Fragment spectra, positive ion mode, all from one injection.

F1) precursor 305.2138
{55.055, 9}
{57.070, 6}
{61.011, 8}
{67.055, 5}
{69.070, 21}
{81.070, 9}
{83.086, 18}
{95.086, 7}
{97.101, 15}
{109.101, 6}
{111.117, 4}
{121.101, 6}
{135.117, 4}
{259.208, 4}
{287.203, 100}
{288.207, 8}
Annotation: Ion C16H33O3S+, likely [M+H]+ of C16H32O3S; structure open. Elutes at 388 s.
Annotated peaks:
m/z 55.055 C4H7+
m/z 57.070 C4H9+
m/z 61.011 C2H5S+
m/z 67.055 C5H7+
m/z 69.070 C5H9+
m/z 81.070 C6H9+
m/z 83.086 C6H11+
m/z 95.086 C7H11+
m/z 97.101 C7H13+
m/z 109.101 C8H13+
m/z 111.117 C8H15+
m/z 121.101 C9H13+
m/z 135.117 C10H15+
m/z 259.208 C15H31OS+ loss of CH2O2
m/z 287.203 C16H31O2S+ loss of H2O

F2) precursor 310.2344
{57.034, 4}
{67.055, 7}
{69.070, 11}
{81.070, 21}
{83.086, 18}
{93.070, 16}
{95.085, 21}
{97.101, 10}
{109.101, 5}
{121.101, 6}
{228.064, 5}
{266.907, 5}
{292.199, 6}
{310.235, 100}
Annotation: [M+Na]+ of C16H33NO3: Lauryl diethanolamide, CCCCCCCCCCCC(=O)N(CCO)CCO, or an isomer much like it. Likely class: Fatty Acyls. Another ion of the same compound would help confirm this. Elutes at 391 s.
Annotated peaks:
m/z 57.034 C3H5O+
m/z 67.055 C5H7+
m/z 69.070 C5H9+
m/z 81.070 C6H9+
m/z 83.086 C6H11+
m/z 93.070 C7H9+
m/z 95.085 C7H11+
m/z 97.101 C7H13+
m/z 109.101 C8H13+
m/z 121.101 C9H13+
m/z 310.235 C16H33NNaO3+ (precursor)

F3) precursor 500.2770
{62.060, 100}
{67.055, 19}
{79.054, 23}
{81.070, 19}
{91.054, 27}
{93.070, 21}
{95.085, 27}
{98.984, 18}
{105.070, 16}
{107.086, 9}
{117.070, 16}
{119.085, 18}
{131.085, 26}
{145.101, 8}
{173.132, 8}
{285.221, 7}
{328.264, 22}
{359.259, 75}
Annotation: LPE 20:5, C25H42NO7P, [M+H]+; lysophosphatidylethanolamine by its class-specific fragments. Elutes at 394 s.
Annotated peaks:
m/z 62.060 C2H8NO+
m/z 67.055 C5H7+
m/z 79.054 C6H7+
m/z 81.070 C6H9+
m/z 91.054 C7H7+
m/z 93.070 C7H9+
m/z 95.085 C7H11+
m/z 98.984 H4O4P+
m/z 105.070 C8H9+
m/z 107.086 C8H11+
m/z 117.070 C9H9+
m/z 119.085 C9H11+
m/z 131.085 C10H11+
m/z 145.101 C11H13+
m/z 173.132 C13H17+
m/z 285.221 C20H29O+
m/z 328.264 C22H34NO+
m/z 359.259 C23H35O3+

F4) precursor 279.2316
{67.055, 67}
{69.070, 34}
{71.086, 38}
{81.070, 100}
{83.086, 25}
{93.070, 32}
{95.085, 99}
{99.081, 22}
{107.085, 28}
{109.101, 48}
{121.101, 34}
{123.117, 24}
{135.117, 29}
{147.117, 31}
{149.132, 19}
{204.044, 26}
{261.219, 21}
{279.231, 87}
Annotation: [M+H-H2O]+ of FA 18:2;O, C18H32O3; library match, given at the level the spectrum supports. (fatty acid). Elutes at 398 s.
Annotated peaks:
m/z 67.055 C5H7+
m/z 69.070 C5H9+
m/z 71.086 C5H11+
m/z 81.070 C6H9+
m/z 83.086 C6H11+
m/z 93.070 C7H9+
m/z 95.085 C7H11+
m/z 99.081 C6H11O+
m/z 107.085 C8H11+
m/z 109.101 C8H13+
m/z 121.101 C9H13+
m/z 123.117 C9H15+
m/z 135.117 C10H15+
m/z 147.117 C11H15+
m/z 149.132 C11H17+
m/z 279.231 C18H31O2+ (precursor)

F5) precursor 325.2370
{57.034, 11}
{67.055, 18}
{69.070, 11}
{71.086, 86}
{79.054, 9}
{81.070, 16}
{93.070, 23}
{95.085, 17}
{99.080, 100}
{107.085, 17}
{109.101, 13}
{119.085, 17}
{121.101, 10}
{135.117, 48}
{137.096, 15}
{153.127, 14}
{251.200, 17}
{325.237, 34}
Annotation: Composition C19H33O4+; not identified further. Elutes at 398 s.
Annotated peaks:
m/z 57.034 C3H5O+
m/z 67.055 C5H7+
m/z 69.070 C5H9+
m/z 71.086 C5H11+
m/z 79.054 C6H7+
m/z 81.070 C6H9+
m/z 93.070 C7H9+
m/z 95.085 C7H11+
m/z 99.080 C6H11O+
m/z 107.085 C8H11+
m/z 109.101 C8H13+
m/z 119.085 C9H11+
m/z 121.101 C9H13+
m/z 135.117 C10H15+
m/z 137.096 C9H13O+
m/z 153.127 C10H17O+
m/z 251.200 C16H27O2+ loss of C3H6O2
m/z 325.237 C19H33O4+ (precursor)

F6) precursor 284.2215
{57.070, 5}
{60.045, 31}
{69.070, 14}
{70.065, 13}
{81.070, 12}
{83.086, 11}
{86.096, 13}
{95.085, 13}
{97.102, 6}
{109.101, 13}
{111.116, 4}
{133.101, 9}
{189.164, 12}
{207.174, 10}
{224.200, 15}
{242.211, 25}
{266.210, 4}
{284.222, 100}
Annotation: Composition C16H30NO3+; not identified further. Elutes at 400 s.
Annotated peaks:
m/z 57.070 C4H9+
m/z 60.045 C2H6NO+
m/z 69.070 C5H9+
m/z 70.065 C4H8N+
m/z 81.070 C6H9+
m/z 83.086 C6H11+
m/z 86.096 C5H12N+
m/z 95.085 C7H11+
m/z 97.102 C7H13+
m/z 109.101 C8H13+
m/z 111.116 C8H15+
m/z 133.101 C10H13+
m/z 189.164 C14H21+ loss of C2H9NO3
m/z 207.174 C14H23O+ loss of C2H7NO2
m/z 224.200 C14H26NO+ loss of C2H4O2
m/z 242.211 C14H28NO2+ loss of C2H2O
m/z 266.210 C16H28NO2+ loss of H2O
m/z 284.222 C16H30NO3+ (precursor)

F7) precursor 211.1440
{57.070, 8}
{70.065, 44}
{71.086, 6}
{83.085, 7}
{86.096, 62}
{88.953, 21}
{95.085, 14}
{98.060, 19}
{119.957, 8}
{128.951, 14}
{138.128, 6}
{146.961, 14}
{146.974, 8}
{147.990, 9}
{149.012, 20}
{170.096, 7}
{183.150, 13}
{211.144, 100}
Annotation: Composition C11H19N2O2+; not identified further. Likely class: Carboxylic acids and derivatives. Elutes at 402 s.
Annotated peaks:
m/z 57.070 C4H9+
m/z 70.065 C4H8N+
m/z 71.086 C5H11+
m/z 83.085 C6H11+
m/z 86.096 C5H12N+
m/z 95.085 C7H11+
m/z 98.060 C5H8NO+
m/z 138.128 C9H16N+ loss of C2H3NO2
m/z 183.150 C10H19N2O+ loss of CO
m/z 211.144 C11H19N2O2+ (precursor)
Candidates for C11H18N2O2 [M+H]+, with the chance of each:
Cyclo(proline-leucine), CC(C)CC1NC(=O)C2CCCN2C1=O: 0.18
none of these: 0.82

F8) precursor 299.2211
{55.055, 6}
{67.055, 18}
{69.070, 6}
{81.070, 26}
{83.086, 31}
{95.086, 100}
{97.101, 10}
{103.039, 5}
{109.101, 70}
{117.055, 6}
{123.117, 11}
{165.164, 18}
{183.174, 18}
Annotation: Composition C17H31O4+; not identified further. Elutes at 402 s.
Annotated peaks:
m/z 55.055 C4H7+
m/z 67.055 C5H7+
m/z 69.070 C5H9+
m/z 81.070 C6H9+
m/z 83.086 C6H11+
m/z 95.086 C7H11+
m/z 97.101 C7H13+
m/z 103.039 C4H7O3+
m/z 109.101 C8H13+
m/z 117.055 C5H9O3+
m/z 123.117 C9H15+
m/z 165.164 C12H21+
m/z 183.174 C12H23O+

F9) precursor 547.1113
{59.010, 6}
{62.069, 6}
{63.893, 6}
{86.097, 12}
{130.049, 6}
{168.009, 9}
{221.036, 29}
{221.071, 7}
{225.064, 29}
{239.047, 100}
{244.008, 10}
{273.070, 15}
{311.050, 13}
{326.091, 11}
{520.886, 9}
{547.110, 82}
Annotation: Unassigned. Elutes at 404 s.

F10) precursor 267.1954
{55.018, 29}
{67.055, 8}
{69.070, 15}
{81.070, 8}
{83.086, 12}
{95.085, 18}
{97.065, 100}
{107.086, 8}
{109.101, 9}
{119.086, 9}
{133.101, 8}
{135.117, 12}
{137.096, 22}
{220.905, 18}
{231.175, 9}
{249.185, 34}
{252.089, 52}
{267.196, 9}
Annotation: Composition C16H27O3+; not identified further. Elutes at 405 s.
Annotated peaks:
m/z 55.018 C3H3O+
m/z 67.055 C5H7+
m/z 69.070 C5H9+
m/z 81.070 C6H9+
m/z 83.086 C6H11+
m/z 95.085 C7H11+
m/z 97.065 C6H9O+
m/z 107.086 C8H11+
m/z 109.101 C8H13+
m/z 119.086 C9H11+
m/z 133.101 C10H13+
m/z 135.117 C10H15+
m/z 137.096 C9H13O+
m/z 231.175 C16H23O+ loss of 2 H2O
m/z 249.185 C16H25O2+ loss of H2O
m/z 267.196 C16H27O3+ (precursor)

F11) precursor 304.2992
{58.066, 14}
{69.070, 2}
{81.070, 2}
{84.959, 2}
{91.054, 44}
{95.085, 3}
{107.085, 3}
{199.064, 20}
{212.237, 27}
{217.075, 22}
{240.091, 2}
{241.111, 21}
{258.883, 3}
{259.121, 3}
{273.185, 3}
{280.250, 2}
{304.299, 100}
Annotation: Composition C21H38N+; not identified further. Likely class: Benzene and substituted derivatives. Elutes at 405 s.
Annotated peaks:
m/z 58.066 C3H8N+
m/z 69.070 C5H9+
m/z 81.070 C6H9+
m/z 91.054 C7H7+
m/z 95.085 C7H11+
m/z 107.085 C8H11+
m/z 212.237 C14H30N+ loss of C7H8
m/z 304.299 C21H38N+ (precursor)

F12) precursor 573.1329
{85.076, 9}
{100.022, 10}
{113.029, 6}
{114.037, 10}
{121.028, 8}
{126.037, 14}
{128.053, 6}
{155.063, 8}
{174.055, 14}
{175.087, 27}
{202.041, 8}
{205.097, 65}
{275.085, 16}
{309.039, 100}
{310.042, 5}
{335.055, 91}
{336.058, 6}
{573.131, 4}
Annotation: No confident match or formula. Elutes at 406 s.

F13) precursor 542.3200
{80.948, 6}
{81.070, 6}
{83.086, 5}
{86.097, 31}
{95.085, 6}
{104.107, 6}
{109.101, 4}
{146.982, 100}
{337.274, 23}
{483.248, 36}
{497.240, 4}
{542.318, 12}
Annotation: Ion C26H50NNaO7P+, likely [M+Na]+ of C26H50NO7P; structure open. Likely class: Glycerophospholipids. Elutes at 406 s.
Annotated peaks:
m/z 81.070 C6H9+
m/z 83.086 C6H11+
m/z 86.097 C5H12N+
m/z 95.085 C7H11+
m/z 104.107 C5H14NO+
m/z 109.101 C8H13+
m/z 146.982 C2H5NaO4P+
m/z 337.274 C21H37O3+
m/z 483.248 C23H41NaO7P+ loss of C3H9N
m/z 542.318 C26H50NNaO7P+ (precursor)

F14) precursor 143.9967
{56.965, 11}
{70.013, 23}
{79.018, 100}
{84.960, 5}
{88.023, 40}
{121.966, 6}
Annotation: Unassigned. Elutes at 408 s.

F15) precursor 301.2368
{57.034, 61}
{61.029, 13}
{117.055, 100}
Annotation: Ion C17H33O4+, likely [M+H]+ of C17H32O4; structure open. Elutes at 409 s.
Annotated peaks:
m/z 57.034 C3H5O+
m/z 61.029 C2H5O2+
m/z 117.055 C5H9O3+
Candidates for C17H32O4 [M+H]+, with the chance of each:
CCCCCCCCCCCC1OCC2OCC(O)C2O1: 0.12
CCCCCCCCCCCC1OCC(COC(C)=O)O1 (in silico): 0.04
none of these: 0.84

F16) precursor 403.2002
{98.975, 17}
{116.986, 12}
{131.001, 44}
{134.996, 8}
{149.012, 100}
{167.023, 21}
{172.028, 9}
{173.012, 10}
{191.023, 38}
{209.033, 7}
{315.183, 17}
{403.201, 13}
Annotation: No annotation. Elutes at 409 s.

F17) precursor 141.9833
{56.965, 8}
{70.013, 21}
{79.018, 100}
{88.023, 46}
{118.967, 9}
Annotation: Unknown. Elutes at 409 s.

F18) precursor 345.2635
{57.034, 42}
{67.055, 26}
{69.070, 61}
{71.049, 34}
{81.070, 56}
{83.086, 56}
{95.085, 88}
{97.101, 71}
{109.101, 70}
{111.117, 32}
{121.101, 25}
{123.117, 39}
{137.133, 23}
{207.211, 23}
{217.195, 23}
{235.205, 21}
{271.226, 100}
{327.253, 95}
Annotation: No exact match. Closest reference: MG 16:1 ([M+H-H2O]+ 311.2581), shifted by +34.0055 (+H2O2). That gives C19H37O5+. Treat the relationship as a lead only. Elutes at 411 s.
Annotated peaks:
m/z 57.034 C3H5O+
m/z 67.055 C5H7+
m/z 69.070 C5H9+
m/z 71.049 C4H7O+
m/z 81.070 C6H9+
m/z 83.086 C6H11+
m/z 95.085 C7H11+
m/z 97.101 C7H13+
m/z 109.101 C8H13+
m/z 111.117 C8H15+
m/z 121.101 C9H13+
m/z 123.117 C9H15+
m/z 137.133 C10H17+
m/z 271.226 C16H31O3+ loss of C3H6O2

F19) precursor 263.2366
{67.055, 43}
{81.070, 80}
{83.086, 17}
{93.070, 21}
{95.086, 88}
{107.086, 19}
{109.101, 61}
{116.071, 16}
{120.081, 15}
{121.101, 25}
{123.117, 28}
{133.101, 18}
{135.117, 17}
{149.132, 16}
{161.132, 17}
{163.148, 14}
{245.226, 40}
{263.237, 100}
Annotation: [M+H]+ of 2,4,6-Tri-tert-butylphenol (C18H30O); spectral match. CC(C)(C)c1cc(C(C)(C)C)c(O)c(C(C)(C)C)c1. Class: Benzenoids / Benzene and substituted derivatives. Elutes at 415 s.
Annotated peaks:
m/z 67.055 C5H7+
m/z 81.070 C6H9+
m/z 83.086 C6H11+
m/z 93.070 C7H9+
m/z 95.086 C7H11+
m/z 107.086 C8H11+
m/z 109.101 C8H13+
m/z 121.101 C9H13+
m/z 123.117 C9H15+
m/z 133.101 C10H13+
m/z 135.117 C10H15+
m/z 149.132 C11H17+
m/z 161.132 C12H17+
m/z 163.148 C12H19+
m/z 245.226 C18H29+ loss of H2O
m/z 263.237 C18H31O+ (precursor)

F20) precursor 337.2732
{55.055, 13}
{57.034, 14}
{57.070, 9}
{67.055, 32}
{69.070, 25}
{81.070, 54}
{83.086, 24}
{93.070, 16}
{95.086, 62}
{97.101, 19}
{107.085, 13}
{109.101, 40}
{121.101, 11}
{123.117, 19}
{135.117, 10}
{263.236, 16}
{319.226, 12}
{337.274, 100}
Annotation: [M+H-H2O]+ of MG 18:2, C21H38O4. Elutes at 415 s.
Annotated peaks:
m/z 55.055 C4H7+
m/z 57.034 C3H5O+
m/z 57.070 C4H9+
m/z 67.055 C5H7+
m/z 69.070 C5H9+
m/z 81.070 C6H9+
m/z 83.086 C6H11+
m/z 93.070 C7H9+
m/z 95.086 C7H11+
m/z 97.101 C7H13+
m/z 107.085 C8H11+
m/z 109.101 C8H13+
m/z 121.101 C9H13+
m/z 123.117 C9H15+
m/z 135.117 C10H15+
m/z 263.236 C18H31O+ loss of C3H6O2
m/z 337.274 C21H37O3+ (precursor)

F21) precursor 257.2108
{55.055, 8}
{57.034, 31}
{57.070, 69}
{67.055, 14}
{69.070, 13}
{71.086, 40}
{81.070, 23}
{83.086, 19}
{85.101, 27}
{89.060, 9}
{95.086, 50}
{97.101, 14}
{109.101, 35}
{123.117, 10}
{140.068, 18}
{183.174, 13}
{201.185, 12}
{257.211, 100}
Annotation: Composition C15H29O3+; not identified further. Likely class: Glycerolipids. Elutes at 416 s.
Annotated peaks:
m/z 55.055 C4H7+
m/z 57.034 C3H5O+
m/z 57.070 C4H9+
m/z 67.055 C5H7+
m/z 69.070 C5H9+
m/z 71.086 C5H11+
m/z 81.070 C6H9+
m/z 83.086 C6H11+
m/z 85.101 C6H13+
m/z 95.086 C7H11+
m/z 97.101 C7H13+
m/z 109.101 C8H13+
m/z 123.117 C9H15+
m/z 183.174 C12H23O+ loss of C3H6O2
m/z 201.185 C12H25O2+ loss of C3H4O
m/z 257.211 C15H29O3+ (precursor)

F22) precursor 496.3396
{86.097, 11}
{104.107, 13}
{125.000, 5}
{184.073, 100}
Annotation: LPC 16:0, C24H50NO7P, [M+H]+; lysophosphatidylcholine by its class-specific fragments. Elutes at 416 s.
Annotated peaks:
m/z 86.097 C5H12N+
m/z 104.107 C5H14NO+
m/z 125.000 C2H6O4P+
m/z 184.073 C5H15NO4P+

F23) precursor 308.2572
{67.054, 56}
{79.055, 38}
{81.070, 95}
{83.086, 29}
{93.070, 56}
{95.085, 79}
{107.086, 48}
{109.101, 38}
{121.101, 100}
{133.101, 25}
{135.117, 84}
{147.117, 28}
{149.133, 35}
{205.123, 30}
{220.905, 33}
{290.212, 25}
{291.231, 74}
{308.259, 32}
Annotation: Composition C19H34NO2+; not identified further. Elutes at 418 s.
Annotated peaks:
m/z 67.054 C5H7+
m/z 79.055 C6H7+
m/z 81.070 C6H9+
m/z 83.086 C6H11+
m/z 93.070 C7H9+
m/z 95.085 C7H11+
m/z 107.086 C8H11+
m/z 109.101 C8H13+
m/z 121.101 C9H13+
m/z 133.101 C10H13+
m/z 135.117 C10H15+
m/z 147.117 C11H15+
m/z 149.133 C11H17+
m/z 291.231 C19H31O2+ loss of NH3
m/z 308.259 C19H34NO2+ (precursor)

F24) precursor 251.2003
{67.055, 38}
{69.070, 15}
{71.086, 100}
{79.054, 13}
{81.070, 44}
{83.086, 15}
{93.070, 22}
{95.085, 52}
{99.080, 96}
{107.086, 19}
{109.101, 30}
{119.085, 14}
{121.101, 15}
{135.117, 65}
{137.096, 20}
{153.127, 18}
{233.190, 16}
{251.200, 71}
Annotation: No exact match. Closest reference: FA 18:2;O ([M+H-H2O]+ 279.2319), shifted by -28.0313 (-C2H4). Ion formula C16H27O2+. The formula is firmer than the structure. Elutes at 420 s.
Annotated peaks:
m/z 67.055 C5H7+
m/z 69.070 C5H9+
m/z 71.086 C5H11+
m/z 79.054 C6H7+
m/z 81.070 C6H9+
m/z 83.086 C6H11+
m/z 93.070 C7H9+
m/z 95.085 C7H11+
m/z 99.080 C6H11O+
m/z 107.086 C8H11+
m/z 109.101 C8H13+
m/z 119.085 C9H11+
m/z 121.101 C9H13+
m/z 135.117 C10H15+
m/z 137.096 C9H13O+
m/z 153.127 C10H17O+ loss of C6H10O
m/z 233.190 C16H25O+ loss of H2O
m/z 251.200 C16H27O2+ (precursor)

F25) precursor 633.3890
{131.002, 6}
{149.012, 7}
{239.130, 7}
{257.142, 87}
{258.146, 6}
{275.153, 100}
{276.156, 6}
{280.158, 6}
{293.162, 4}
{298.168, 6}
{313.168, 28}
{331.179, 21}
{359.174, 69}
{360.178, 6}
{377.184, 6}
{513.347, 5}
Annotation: Unassigned. Elutes at 423 s.

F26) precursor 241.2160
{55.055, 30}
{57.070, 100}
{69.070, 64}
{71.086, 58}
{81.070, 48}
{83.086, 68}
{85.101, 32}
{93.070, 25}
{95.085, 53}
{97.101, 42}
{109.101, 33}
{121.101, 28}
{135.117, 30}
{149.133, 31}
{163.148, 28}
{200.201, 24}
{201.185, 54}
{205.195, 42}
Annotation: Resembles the [M+H-H2O]+ spectrum of 16-hydroxypalmitic acid (O=C(O)CCCCCCCCCCCCCCCO, m/z 255.2319); the precursor differs by -CH2. That gives C15H29O2+. Treat the relationship as a lead only. Elutes at 424 s.
Annotated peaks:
m/z 55.055 C4H7+
m/z 57.070 C4H9+
m/z 69.070 C5H9+
m/z 71.086 C5H11+
m/z 81.070 C6H9+
m/z 83.086 C6H11+
m/z 85.101 C6H13+
m/z 93.070 C7H9+
m/z 95.085 C7H11+
m/z 97.101 C7H13+
m/z 109.101 C8H13+
m/z 121.101 C9H13+
m/z 163.148 C12H19+ loss of C3H10O2
m/z 205.195 C15H25+ loss of 2 H2O

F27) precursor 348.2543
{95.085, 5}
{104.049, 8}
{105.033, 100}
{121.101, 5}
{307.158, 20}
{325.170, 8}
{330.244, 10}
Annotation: Composition C21H34NO3+; not identified further. Likely class: Benzene and substituted derivatives. Elutes at 428 s.
Annotated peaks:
m/z 95.085 C7H11+
m/z 104.049 C7H6N+
m/z 105.033 C7H5O+
m/z 121.101 C9H13+
m/z 330.244 C21H32NO2+ loss of H2O

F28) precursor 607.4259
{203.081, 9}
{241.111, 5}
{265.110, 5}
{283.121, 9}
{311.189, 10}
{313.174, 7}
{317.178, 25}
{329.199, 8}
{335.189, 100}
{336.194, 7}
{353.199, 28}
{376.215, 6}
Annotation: Unknown. Elutes at 428 s.

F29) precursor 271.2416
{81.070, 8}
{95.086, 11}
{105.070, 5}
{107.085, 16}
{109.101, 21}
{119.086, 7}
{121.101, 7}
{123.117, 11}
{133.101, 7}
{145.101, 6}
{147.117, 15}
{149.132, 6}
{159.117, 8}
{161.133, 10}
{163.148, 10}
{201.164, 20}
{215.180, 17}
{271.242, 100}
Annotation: Composition C20H31+; not identified further. Elutes at 429 s.
Annotated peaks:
m/z 81.070 C6H9+
m/z 95.086 C7H11+
m/z 105.070 C8H9+
m/z 107.085 C8H11+
m/z 109.101 C8H13+
m/z 119.086 C9H11+
m/z 121.101 C9H13+
m/z 123.117 C9H15+
m/z 133.101 C10H13+
m/z 145.101 C11H13+
m/z 147.117 C11H15+
m/z 149.132 C11H17+
m/z 159.117 C12H15+
m/z 161.133 C12H17+
m/z 163.148 C12H19+
m/z 201.164 C15H21+ loss of C5H10
m/z 215.180 C16H23+ loss of C4H8
m/z 271.242 C20H31+ (precursor)

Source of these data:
Source given for the study: food fermentation metagenome
Acquired on: Q Exactive
Preparation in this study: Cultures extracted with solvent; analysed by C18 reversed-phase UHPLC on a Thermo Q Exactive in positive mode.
Method: C18 RP-UHPLC positive, Q Exactive
Project: cheese cultures - Jan 2018
